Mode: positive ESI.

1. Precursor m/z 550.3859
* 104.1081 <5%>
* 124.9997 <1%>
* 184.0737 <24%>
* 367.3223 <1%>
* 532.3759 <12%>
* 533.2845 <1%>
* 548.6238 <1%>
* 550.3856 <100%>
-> Level 3: LPC 20:1 | C28H56NO7P | [M+H]+. Eluted at 2.6 min.
Peak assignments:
- 104.1081 C5H14NO+
- 124.9997 C2H6O4P+
- 184.0737 C5H15NO4P+
- 367.3223 C23H43O3+
- 532.3759 C28H55NO6P+ (H2O lost)
- 550.3856 C28H57NO7P+ (precursor)

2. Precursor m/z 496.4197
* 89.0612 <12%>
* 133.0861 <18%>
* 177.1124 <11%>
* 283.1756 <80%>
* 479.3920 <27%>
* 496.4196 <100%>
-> Likely formula C26H54O7 ([M+NH4]+, ion C26H58NO7+). (p = 0.99). Eluted at 2.5 min.
Ranked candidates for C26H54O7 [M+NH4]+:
- 3,6,9,12,15,18-Hexaoxadotriacontan-1-ol, CCCCCCCCCCCCCCOCCOCCOCCOCCOCCOCCO: 0.30
- CCCCCCCCCCCCC(C)OCCOCCOCCOCCOCCOCCO (in silico): 0.07
- other: 0.63
Peak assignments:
- 283.1756 C12H27O7+
- 496.4196 C26H58NO7+ (precursor)

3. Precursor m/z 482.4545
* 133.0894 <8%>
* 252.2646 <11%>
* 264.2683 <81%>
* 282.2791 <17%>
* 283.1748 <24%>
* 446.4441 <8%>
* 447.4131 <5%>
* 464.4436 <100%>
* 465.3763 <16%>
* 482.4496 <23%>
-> Lipid: Cer 18:1;O2/12:0 (C30H59NO3, [M+H]+). Eluted at 5.5 min.
Peak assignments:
- 264.2683 C18H34N+
- 282.2791 C18H36NO+

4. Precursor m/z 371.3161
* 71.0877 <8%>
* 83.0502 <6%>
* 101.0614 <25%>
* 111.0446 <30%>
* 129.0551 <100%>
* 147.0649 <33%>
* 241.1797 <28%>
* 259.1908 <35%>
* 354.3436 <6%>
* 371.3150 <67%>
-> [M+H]+, C22H42O4, CCCCC(CC)COC(=O)CCCCC(=O)OCC(CC)CCCC, Di(2-ethylhexyl) adipate [level 2]. Eluted at 4.2 min.
Peak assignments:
- 83.0502 C5H7O+
- 111.0446 C6H7O2+
- 129.0551 C6H9O3+
- 147.0649 C6H11O4+
- 241.1797 C14H25O3+ (piece *C(=O)CCCCC(=O)OCC(CC)CCCC)
- 259.1908 C14H27O4+ (piece *OC(=O)CCCCC(=O)OCC(CC)CCCC)
- 371.3150 C22H43O4+ (precursor)

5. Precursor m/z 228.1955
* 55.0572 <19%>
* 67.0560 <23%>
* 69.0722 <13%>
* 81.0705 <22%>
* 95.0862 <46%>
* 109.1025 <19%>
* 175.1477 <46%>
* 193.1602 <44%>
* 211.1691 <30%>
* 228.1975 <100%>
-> Composition C13H26NO2+; not identified further. Likely class: Fatty Acyls. (p = 1.00). Eluted at 3.3 min.
Peak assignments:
- 81.0705 C6H9+
- 95.0862 C7H11+
- 109.1025 C8H13+
- 175.1477 C13H19+ (2 H2O + NH3 lost)
- 193.1602 C13H21O+ (H2O + NH3 lost)
- 211.1691 C13H23O2+ (NH3 lost)
- 228.1975 C13H26NO2+ (precursor)

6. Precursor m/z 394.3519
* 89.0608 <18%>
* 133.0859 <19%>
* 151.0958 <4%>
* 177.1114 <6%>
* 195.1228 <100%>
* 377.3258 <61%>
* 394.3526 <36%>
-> Likely formula C21H44O5 ([M+NH4]+, ion C21H48NO5+). Likely class: Organooxygen compounds. (p = 0.95). Eluted at 2.2 min.
Ranked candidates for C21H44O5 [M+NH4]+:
- 2-[2-[2-(2-tridecoxyethoxy)ethoxy]ethoxy]ethanol, CCCCCCCCCCCCCOCCOCCOCCOCCO: 0.26
- 2-[2-[2-[2-(11-methyldodecoxy)ethoxy]ethoxy]ethoxy]ethanol, CC(C)CCCCCCCCCCOCCOCCOCCOCCO: 0.03
- other: 0.71
Peak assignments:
- 151.0958 C6H15O4+
- 195.1228 C8H19O5+
- 377.3258 C21H45O5+ (NH3 lost)
- 394.3526 C21H48NO5+ (precursor)

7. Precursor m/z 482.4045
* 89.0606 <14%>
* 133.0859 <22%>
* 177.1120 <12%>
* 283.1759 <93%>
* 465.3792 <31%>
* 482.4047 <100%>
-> Likely formula C25H52O7 ([M+NH4]+, ion C25H56NO7+). Likely class: Organooxygen compounds. (p = 0.94). Eluted at 2.1 min.
Ranked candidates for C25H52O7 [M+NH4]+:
- CCCCCCCCCCCCCOCCOCCOCCOCCOCCOCCO: 0.22
- CCCCCCCCCCCC(C)OCCOCCOCCOCCOCCOCCO (in silico): 0.10
- other: 0.68
Peak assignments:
- 283.1759 C12H27O7+
- 465.3792 C25H53O7+ (NH3 lost)
- 482.4047 C25H56NO7+ (precursor)

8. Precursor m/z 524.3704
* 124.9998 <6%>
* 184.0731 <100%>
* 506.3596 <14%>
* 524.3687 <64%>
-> [M+H]+ of LPC 18:0, C26H54NO7P; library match, given at the level the spectrum supports. Eluted at 2.2 min.
Peak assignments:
- 184.0731 C5H15NO4P+
- 506.3596 C26H53NO6P+ (H2O lost)
- 524.3687 C26H55NO7P+ (precursor)

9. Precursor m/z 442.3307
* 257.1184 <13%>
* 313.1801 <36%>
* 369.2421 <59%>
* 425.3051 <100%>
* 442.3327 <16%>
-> Composition C28H44NO3+; not identified further. (p = 0.98). Eluted at 5.1 min.
Peak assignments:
- 257.1184 C16H17O3+
- 313.1801 C20H25O3+
- 369.2421 C24H33O3+ (C4H11N lost)
- 425.3051 C28H41O3+ (NH3 lost)
- 442.3327 C28H44NO3+ (precursor)

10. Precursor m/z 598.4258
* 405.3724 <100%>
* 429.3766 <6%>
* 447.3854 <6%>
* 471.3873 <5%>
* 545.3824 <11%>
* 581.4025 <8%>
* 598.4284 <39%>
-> Likely formula C33H56O8 ([M+NH4]+, ion C33H60NO8+). (p = 0.95). Eluted at 3.9 min.
Ranked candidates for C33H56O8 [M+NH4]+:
- CCCCCCCCCCCCCCCCCCCCCc1cc(O)cc(OC2OC(C(=O)O)C(O)C(O)C2O)c1 (in silico): 0.21
- other: 0.79
Peak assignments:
- 405.3724 C27H49O2+
- 429.3766 C29H49O2+
- 447.3854 C29H51O3+
- 471.3873 C31H51O3+
- 545.3824 C33H53O6+ (2 H2O + NH3 lost)
- 581.4025 C33H57O8+ (NH3 lost)
- 598.4284 C33H60NO8+ (precursor)

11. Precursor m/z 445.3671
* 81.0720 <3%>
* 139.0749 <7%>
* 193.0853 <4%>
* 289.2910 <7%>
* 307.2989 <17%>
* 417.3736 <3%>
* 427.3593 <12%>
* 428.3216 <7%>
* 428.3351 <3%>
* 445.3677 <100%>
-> Composition C29H49O3+; not identified further. (p = 0.91). Eluted at 5.1 min.
Peak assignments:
- 139.0749 C8H11O2+
- 193.0853 C11H13O3+
- 289.2910 C21H37+
- 307.2989 C21H39O+
- 417.3736 C28H49O2+ (CO lost)
- 427.3593 C29H47O2+ (H2O lost)
- 445.3677 C29H49O3+ (precursor)

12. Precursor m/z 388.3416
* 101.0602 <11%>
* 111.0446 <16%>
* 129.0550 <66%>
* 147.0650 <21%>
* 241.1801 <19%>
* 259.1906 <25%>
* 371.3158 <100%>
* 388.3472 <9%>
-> Composition C22H46NO4+; not identified further. Likely class: Fatty Acyls. (p = 1.00). Eluted at 4.2 min.
Peak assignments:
- 101.0602 C5H9O2+
- 111.0446 C6H7O2+
- 129.0550 C6H9O3+
- 147.0650 C6H11O4+
- 259.1906 C14H27O4+
- 371.3158 C22H43O4+ (NH3 lost)
- 388.3472 C22H46NO4+ (precursor)

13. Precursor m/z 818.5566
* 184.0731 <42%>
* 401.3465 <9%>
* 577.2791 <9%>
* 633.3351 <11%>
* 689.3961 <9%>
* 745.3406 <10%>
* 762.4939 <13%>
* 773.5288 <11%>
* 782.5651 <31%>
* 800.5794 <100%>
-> No confident match or formula. Eluted at 3.8 min.

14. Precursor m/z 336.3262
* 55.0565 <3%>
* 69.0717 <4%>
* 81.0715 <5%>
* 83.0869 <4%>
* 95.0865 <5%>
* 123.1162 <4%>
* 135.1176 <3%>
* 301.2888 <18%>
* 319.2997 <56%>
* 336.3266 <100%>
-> Composition C22H42NO+; not identified further. (p = 0.99). Eluted at 3.9 min.
Peak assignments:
- 83.0869 C6H11+
- 95.0865 C7H11+
- 123.1162 C9H15+
- 135.1176 C10H15+
- 301.2888 C22H37+ (H2O + NH3 lost)
- 319.2997 C22H39O+ (NH3 lost)
- 336.3266 C22H42NO+ (precursor)

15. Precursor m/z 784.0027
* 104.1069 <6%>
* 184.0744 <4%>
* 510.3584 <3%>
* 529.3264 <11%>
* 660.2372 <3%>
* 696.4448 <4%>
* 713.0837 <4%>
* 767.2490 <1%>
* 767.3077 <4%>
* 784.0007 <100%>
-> Unassigned. Eluted at 2.1 min.

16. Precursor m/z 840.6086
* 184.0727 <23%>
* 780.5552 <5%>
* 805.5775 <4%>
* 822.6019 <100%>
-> No confident match or formula. Eluted at 5.5 min.

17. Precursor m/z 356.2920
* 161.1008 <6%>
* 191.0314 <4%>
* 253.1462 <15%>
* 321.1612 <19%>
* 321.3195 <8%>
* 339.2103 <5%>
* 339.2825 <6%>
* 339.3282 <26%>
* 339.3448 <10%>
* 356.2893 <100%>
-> Unknown. Eluted at 3.3 min.

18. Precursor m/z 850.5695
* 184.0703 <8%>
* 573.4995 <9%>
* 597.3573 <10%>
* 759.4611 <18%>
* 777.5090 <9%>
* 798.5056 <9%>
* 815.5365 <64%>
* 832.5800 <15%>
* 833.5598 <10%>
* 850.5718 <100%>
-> Not annotated. Eluted at 3.5 min.

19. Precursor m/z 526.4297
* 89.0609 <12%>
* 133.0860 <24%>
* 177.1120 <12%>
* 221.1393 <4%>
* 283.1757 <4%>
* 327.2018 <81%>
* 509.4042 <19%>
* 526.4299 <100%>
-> Likely formula C27H56O8 ([M+NH4]+, ion C27H60NO8+). Likely class: Organooxygen compounds. (p = 0.92). Eluted at 2.0 min.
Peak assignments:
- 283.1757 C12H27O7+
- 327.2018 C14H31O8+
- 509.4042 C27H57O8+ (NH3 lost)
- 526.4299 C27H60NO8+ (precursor)

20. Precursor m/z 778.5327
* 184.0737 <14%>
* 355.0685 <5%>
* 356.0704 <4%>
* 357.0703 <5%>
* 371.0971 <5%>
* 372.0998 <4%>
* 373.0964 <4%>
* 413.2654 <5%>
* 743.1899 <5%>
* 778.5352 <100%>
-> PC 36:6, C44H76NO8P, [M+H]+; phosphatidylcholine by its class-specific fragments. Eluted at 5.5 min.
Peak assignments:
- 184.0737 C5H15NO4P+
- 372.0998 C19H19NO5P+
- 413.2654 C19H42O7P+
- 778.5352 C44H77NO8P+ (precursor)

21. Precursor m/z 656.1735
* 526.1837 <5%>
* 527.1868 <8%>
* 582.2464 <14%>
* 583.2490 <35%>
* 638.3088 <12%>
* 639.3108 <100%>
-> Unknown. Eluted at 2.7 min.

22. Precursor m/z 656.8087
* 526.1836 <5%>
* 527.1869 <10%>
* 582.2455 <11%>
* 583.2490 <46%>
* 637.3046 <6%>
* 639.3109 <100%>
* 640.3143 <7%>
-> No confident match or formula. Eluted at 2.7 min.

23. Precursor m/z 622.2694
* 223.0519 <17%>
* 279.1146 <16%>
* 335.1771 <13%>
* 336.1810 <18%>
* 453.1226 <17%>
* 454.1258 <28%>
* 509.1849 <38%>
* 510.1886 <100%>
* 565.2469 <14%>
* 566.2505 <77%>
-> Unassigned. Eluted at 4.8 min.

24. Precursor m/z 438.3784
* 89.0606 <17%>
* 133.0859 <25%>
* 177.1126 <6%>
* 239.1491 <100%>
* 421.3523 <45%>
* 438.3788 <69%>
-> Likely formula C23H48O6 ([M+NH4]+, ion C23H52NO6+). Likely class: Organooxygen compounds. (p = 0.98). Eluted at 2.2 min.
Ranked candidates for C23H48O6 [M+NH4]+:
- 2-[2-[2-[2-(2-tridecoxyethoxy)ethoxy]ethoxy]ethoxy]ethanol, CCCCCCCCCCCCCOCCOCCOCCOCCOCCO: 0.20
- CCCCCCCCCCCC(C)OCCOCCOCCOCCOCCO (in silico): 0.08
- CC(C)CC(C)CCCC(C)CCOCCOCCOCCOCCOCCO: 0.03
- other: 0.69
Peak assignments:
- 239.1491 C10H23O6+
- 421.3523 C23H49O6+ (NH3 lost)
- 438.3788 C23H52NO6+ (precursor)

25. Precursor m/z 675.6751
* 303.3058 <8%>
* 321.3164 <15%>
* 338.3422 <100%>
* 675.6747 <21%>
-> Composition C44H87N2O2+; not identified further. Likely class: Fatty Acyls. (p = 0.98). Eluted at 4.5 min.
Peak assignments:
- 303.3058 C22H39+
- 321.3164 C22H41O+
- 338.3422 C22H44NO+
- 675.6747 C44H87N2O2+ (precursor)

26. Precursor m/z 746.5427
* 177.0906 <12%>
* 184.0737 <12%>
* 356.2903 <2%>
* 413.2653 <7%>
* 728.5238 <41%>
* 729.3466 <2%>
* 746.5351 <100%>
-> No annotation. Eluted at 3.5 min.

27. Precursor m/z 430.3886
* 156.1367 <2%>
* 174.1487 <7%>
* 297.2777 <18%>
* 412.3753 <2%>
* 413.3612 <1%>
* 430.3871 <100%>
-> Likely formula C25H51NO4 ([M+H]+, ion C25H52NO4+). Likely class: Fatty Acyls. (p = 0.97). Eluted at 4.1 min.
Ranked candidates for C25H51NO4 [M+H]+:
- CCCCCCCCCCCCCCCC(=O)OC(C)CN(CC(C)O)CC(C)O (in silico): 0.17
- other: 0.83
Peak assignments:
- 174.1487 C9H20NO2+
- 297.2777 C19H37O2+
- 413.3612 C25H49O4+ (NH3 lost)
- 430.3871 C25H52NO4+ (precursor)

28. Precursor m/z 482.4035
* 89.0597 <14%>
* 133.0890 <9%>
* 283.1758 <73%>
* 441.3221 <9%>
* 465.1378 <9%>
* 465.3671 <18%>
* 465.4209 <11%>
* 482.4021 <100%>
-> Unassigned. Eluted at 4.3 min.

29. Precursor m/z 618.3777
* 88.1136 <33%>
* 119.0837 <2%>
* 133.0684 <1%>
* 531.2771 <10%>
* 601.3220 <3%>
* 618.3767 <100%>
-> Unknown. Eluted at 2.6 min.

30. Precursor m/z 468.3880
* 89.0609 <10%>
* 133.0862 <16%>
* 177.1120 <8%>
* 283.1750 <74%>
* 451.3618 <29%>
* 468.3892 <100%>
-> Likely formula C24H50O7 ([M+NH4]+, ion C24H54NO7+). Likely class: Organooxygen compounds. (p = 0.98). Eluted at 1.8 min.
Ranked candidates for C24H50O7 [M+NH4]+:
- Hexaethylene glycol monododecyl ether, CCCCCCCCCCCCOCCOCCOCCOCCOCCOCCO: 0.45
- CCCCCCCCCCC(C)OCCOCCOCCOCCOCCOCCO (in silico): 0.04
- CCCCCCCC(CCCC)OCCOCCOCCOCCOCCOCCO: 0.03
- other: 0.48
Peak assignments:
- 283.1750 C12H27O7+
- 451.3618 C24H51O7+ (NH3 lost)
- 468.3892 C24H54NO7+ (precursor)

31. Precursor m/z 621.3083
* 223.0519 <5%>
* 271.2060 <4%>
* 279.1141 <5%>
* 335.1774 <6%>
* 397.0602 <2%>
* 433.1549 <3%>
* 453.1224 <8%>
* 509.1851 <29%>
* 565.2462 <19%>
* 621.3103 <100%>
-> Likely formula C33H50O7P2 ([M+H]+, ion C33H51O7P2+). Likely class: Benzene and substituted derivatives. (p = 0.94). Eluted at 4.7 min.
Ranked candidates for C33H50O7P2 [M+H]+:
- CC(C)(C)c1ccc(OP2OCC3(CO2)COP(=O)(Oc2ccc(C(C)(C)C)cc2C(C)(C)C)OC3)c(C(C)(C)C)c1: 0.30
- CC(C)(C)c1ccc(OP2(=O)OCC3(CO2)COP(=O)(c2ccc(C(C)(C)C)cc2C(C)(C)C)OC3)c(C(C)(C)C)c1 (in silico): 0.04
- other: 0.66
Peak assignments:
- 223.0519 C11H12O3P+
- 271.2060 C19H27O+
- 397.0602 C17H19O7P2+
- 433.1549 C19H31O7P2+
- 453.1224 C21H27O7P2+
- 509.1851 C25H35O7P2+
- 565.2462 C29H43O7P2+ (C4H8 lost)
- 621.3103 C33H51O7P2+ (precursor)

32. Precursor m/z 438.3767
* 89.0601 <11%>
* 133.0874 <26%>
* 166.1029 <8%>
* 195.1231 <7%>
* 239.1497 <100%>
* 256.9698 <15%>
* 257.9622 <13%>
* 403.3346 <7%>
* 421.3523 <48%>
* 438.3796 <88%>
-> Likely formula C23H48O6 ([M+NH4]+, ion C23H52NO6+). (p = 0.94). Eluted at 3.1 min.
Ranked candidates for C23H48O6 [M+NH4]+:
- 2-[2-[2-[2-(2-tridecoxyethoxy)ethoxy]ethoxy]ethoxy]ethanol, CCCCCCCCCCCCCOCCOCCOCCOCCOCCO: 0.20
- CCCCCCCCCCCC(C)OCCOCCOCCOCCOCCO (in silico): 0.08
- CC(C)CC(C)CCCC(C)CCOCCOCCOCCOCCOCCO: 0.03
- other: 0.69
Peak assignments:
- 195.1231 C8H19O5+
- 239.1497 C10H23O6+
- 421.3523 C23H49O6+ (NH3 lost)
- 438.3796 C23H52NO6+ (precursor)

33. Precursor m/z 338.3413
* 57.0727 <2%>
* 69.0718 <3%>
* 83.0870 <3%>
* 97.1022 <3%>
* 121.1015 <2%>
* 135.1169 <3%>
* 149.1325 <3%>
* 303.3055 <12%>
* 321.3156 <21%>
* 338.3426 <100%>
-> Composition C22H44NO+; not identified further. (p = 1.00). Eluted at 4.5 min.
Peak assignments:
- 97.1022 C7H13+
- 121.1015 C9H13+
- 135.1169 C10H15+
- 149.1325 C11H17+
- 303.3055 C22H39+ (H2O + NH3 lost)
- 321.3156 C22H41O+ (NH3 lost)
- 338.3426 C22H44NO+ (precursor)

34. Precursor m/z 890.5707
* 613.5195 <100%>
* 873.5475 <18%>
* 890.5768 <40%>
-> PI 37:4, C46H81O13P, [M+NH4]+; phosphatidylinositol by its class-specific fragments. Sum composition; the individual chains are not resolved. Eluted at 5.6 min.
Peak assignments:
- 613.5195 C40H69O4+
- 873.5475 C46H82O13P+ (NH3 lost)
- 890.5768 C46H85NO13P+ (precursor)

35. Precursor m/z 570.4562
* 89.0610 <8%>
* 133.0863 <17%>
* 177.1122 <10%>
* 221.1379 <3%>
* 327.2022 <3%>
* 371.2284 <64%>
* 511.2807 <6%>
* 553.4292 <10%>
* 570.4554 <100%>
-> Likely formula C29H60O9 ([M+NH4]+, ion C29H64NO9+). Likely class: Organooxygen compounds. (p = 0.96). Eluted at 2.0 min.
Ranked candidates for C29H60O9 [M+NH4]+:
- CCCCCCCCCCCC(C)OCCOCCOCCOCCOCCOCCOCCOCCO: 0.23
- CCCCCCCCCCCCCOCCOCCOCCOCCOCCOCCOCCOCCO: 0.06
- CCCCCCC(CCCCCC)OCCOCCOCCOCCOCCOCCOCCOCCO (in silico): 0.03
- other: 0.68
Peak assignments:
- 89.0610 C4H9O2+
- 133.0863 C6H13O3+
- 177.1122 C8H17O4+
- 221.1379 C10H21O5+
- 327.2022 C14H31O8+
- 371.2284 C16H35O9+
- 553.4292 C29H61O9+ (NH3 lost)
- 570.4554 C29H64NO9+ (precursor)

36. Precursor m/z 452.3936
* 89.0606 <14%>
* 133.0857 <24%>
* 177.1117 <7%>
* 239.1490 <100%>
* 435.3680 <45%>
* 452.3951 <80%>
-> Likely formula C24H50O6 ([M+NH4]+, ion C24H54NO6+). Likely class: Organooxygen compounds. (p = 0.98). Eluted at 2.6 min.
Ranked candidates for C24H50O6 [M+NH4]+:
- CCCCCCCCCCCCCCOCCOCCOCCOCCOCCO: 0.43
- CCCCCCCCCCCCC(C)OCCOCCOCCOCCOCCO (in silico): 0.05
- other: 0.52
Peak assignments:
- 239.1490 C10H23O6+
- 435.3680 C24H51O6+ (NH3 lost)
- 452.3951 C24H54NO6+ (precursor)

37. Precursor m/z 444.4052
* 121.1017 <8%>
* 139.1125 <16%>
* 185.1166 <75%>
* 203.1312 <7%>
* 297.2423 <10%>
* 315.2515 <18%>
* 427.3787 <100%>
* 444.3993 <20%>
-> Likely formula C26H50O4 ([M+NH4]+, ion C26H54NO4+). Likely class: Fatty Acyls. (p = 1.00). Eluted at 5.6 min.
Ranked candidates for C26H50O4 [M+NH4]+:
- Dioctyl sebacate, CCCCCCCCOC(=O)CCCCCCCCC(=O)OCCCCCCCC: 0.30
- bis (2ethylhexyl) sebacate, CCCCC(CC)COC(=O)CCCCCCCCC(=O)OCC(CC)CCCC: 0.09
- bis(6-methylheptyl) decanedioate, CC(C)CCCCCOC(=O)CCCCCCCCC(=O)OCCCCCC(C)C: 0.07
- other: 0.54
Peak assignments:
- 121.1017 C9H13+
- 139.1125 C9H15O+
- 185.1166 C10H17O3+
- 427.3787 C26H51O4+ (NH3 lost)

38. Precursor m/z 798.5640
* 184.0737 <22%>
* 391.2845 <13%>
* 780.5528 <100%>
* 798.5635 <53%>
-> Likely formula C44H80NO9P ([M+H]+, ion C44H81NO9P+). Likely class: Glycerophospholipids. (p = 0.91). Eluted at 4.0 min.
Peak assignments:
- 184.0737 C5H15NO4P+
- 391.2845 C24H39O4+
- 780.5528 C44H79NO8P+ (H2O lost)
- 798.5635 C44H81NO9P+ (precursor)

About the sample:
Organism: Rattus norvegicus
Method: reversed phase LC-QTOF
Time: 52 weeks of diet
Material: plasma
Treatment: caloric restriction 40%
Genotype: high capacity runner
Feeding state: Fed
Study: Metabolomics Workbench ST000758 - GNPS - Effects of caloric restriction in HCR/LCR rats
